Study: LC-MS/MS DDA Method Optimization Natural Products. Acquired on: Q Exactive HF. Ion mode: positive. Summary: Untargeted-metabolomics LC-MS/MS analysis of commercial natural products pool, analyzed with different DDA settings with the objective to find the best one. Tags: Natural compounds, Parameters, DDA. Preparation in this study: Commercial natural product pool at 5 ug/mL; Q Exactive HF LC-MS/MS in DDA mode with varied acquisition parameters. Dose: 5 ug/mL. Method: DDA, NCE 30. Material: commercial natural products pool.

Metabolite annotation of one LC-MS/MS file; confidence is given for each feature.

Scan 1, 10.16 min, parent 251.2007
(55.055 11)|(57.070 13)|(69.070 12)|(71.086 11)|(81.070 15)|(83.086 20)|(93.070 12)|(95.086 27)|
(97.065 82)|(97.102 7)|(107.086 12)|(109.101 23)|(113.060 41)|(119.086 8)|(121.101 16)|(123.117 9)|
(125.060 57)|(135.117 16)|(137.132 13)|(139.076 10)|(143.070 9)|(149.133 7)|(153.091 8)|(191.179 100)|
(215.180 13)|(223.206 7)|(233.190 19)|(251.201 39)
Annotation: Formula C16H26O2, ion [M+H]+. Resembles Sclareolide (C1C(=O)OC2(C)CCC3C(C)(C)CCCC3(C)C12) but not peak for peak; possibly an isomer. (Naphthofurans).
Fragment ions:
- 55.055 C4H7+
- 57.070 C4H9+
- 69.070 C5H9+
- 81.070 C6H9+
- 83.086 C6H11+
- 93.070 C7H9+
- 95.086 C7H11+
- 97.065 C6H9O+
- 97.102 C7H13+
- 107.086 C8H11+
- 109.101 C8H13+
- 119.086 C9H11+
- 121.101 C9H13+
- 123.117 C9H15+
- 135.117 C10H15+
- 137.132 C10H17+
- 139.076 C8H11O2+
- 149.133 C11H17+
- 153.091 C9H13O2+ (loss of C7H14)
- 191.179 C14H23+ (loss of C2H4O2)
- 215.180 C16H23+ (loss of 2 H2O)
- 233.190 C16H25O+ (loss of H2O)
- 251.201 precursor

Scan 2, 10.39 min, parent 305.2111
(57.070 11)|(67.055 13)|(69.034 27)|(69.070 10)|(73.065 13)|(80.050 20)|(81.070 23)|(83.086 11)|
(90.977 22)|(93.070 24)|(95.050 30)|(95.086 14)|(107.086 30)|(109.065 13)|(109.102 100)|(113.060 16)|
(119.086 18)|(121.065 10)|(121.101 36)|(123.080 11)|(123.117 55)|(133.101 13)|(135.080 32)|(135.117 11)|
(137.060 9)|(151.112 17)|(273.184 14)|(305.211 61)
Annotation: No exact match. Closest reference: Allethrin, C=CCC1=C(C)C(OC(=O)C2C(C=C(C)C)C2(C)C)CC1=O ([M+H]+ 303.1955), shifted by +2.0157 (+H2). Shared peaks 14, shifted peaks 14. Formula C19H28O3, [M+H]+. Treat the relationship as a lead only.
Fragment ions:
- 67.055 C5H7+
- 69.070 C5H9+
- 81.070 C6H9+
- 83.086 C6H11+
- 93.070 C7H9+
- 95.050 C6H7O+
- 95.086 C7H11+
- 107.086 C8H11+
- 109.065 C7H9O+
- 109.102 C8H13+
- 113.060 C6H9O2+
- 119.086 C9H11+
- 121.065 C8H9O+
- 121.101 C9H13+
- 123.080 C8H11O+
- 123.117 C9H15+
- 133.101 C10H13+
- 135.080 C9H11O+
- 135.117 C10H15+
- 151.112 C10H15O+
- 305.211 precursor

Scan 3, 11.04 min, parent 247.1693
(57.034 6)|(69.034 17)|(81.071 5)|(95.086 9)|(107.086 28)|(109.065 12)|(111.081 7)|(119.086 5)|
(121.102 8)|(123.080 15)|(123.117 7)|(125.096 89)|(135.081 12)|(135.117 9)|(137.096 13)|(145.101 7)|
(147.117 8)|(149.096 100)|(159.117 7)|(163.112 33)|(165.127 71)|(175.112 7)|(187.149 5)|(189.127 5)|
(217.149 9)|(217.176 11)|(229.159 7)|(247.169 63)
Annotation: The ion is C16H23O2+. May be an in-source fragment.
Fragment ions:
- 57.034 C3H5O+
- 69.034 C4H5O+
- 81.071 C6H9+
- 95.086 C7H11+
- 107.086 C8H11+
- 109.065 C7H9O+
- 111.081 C7H11O+
- 119.086 C9H11+
- 121.102 C9H13+
- 123.080 C8H11O+
- 123.117 C9H15+
- 125.096 C8H13O+
- 135.081 C9H11O+
- 135.117 C10H15+
- 137.096 C9H13O+
- 145.101 C11H13+
- 147.117 C11H15+
- 149.096 C10H13O+ (loss of C6H10O)
- 159.117 C12H15+ (loss of C4H8O2)
- 163.112 C11H15O+ (loss of C5H8O)
- 165.127 C11H17O+ (loss of C5H6O)
- 175.112 C12H15O+ (loss of C4H8O)
- 187.149 C14H19+ (loss of C2H4O2)
- 189.127 C13H17O+ (loss of C3H6O)
- 229.159 C16H21O+ (loss of H2O)
- 247.169 precursor
